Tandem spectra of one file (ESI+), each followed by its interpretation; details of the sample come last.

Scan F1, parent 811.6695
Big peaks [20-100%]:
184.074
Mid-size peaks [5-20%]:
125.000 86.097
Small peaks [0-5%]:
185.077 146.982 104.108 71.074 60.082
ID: Fragment formulas: 125.000 C2H6O4P+, 86.097 C5H12N+. Level 3: SM 42:3;O2 | C47H91N2O6P | [M+H]+. Only the total of carbons and double bonds is known. RT 13.7 min.

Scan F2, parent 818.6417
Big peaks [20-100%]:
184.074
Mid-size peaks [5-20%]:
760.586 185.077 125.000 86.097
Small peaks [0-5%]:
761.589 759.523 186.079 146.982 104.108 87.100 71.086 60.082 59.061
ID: The ion is C47H90NNaO6P+. This ion alone may not settle the call. Estimated probability 0.98. RT 13.6 min.

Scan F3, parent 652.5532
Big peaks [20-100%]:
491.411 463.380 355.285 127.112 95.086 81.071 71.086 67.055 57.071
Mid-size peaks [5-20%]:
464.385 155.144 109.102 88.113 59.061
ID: Peaks explained: 491.411 C31H55O4+, 463.380 C29H51O4+, 355.285 C21H39O4+, 57.071 C4H9+. The ion is C39H74NO6+. Estimated probability 0.99. RT 13.7 min.

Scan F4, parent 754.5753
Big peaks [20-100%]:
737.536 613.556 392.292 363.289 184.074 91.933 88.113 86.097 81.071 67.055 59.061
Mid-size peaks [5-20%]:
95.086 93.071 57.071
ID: Fragments: 363.289 C23H39O3+, 88.113 C5H14N+. The ion is C43H81NO7P+. Class: Glycerophospholipids. Estimated probability 0.99. RT 13.7 min.

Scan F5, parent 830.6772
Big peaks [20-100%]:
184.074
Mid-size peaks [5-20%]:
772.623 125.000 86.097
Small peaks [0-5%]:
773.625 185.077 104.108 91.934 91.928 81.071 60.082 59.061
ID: Unknown. RT 13.6 min.

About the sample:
Organism: Homo sapiens
Acquired on: Q-Exactive
Preparation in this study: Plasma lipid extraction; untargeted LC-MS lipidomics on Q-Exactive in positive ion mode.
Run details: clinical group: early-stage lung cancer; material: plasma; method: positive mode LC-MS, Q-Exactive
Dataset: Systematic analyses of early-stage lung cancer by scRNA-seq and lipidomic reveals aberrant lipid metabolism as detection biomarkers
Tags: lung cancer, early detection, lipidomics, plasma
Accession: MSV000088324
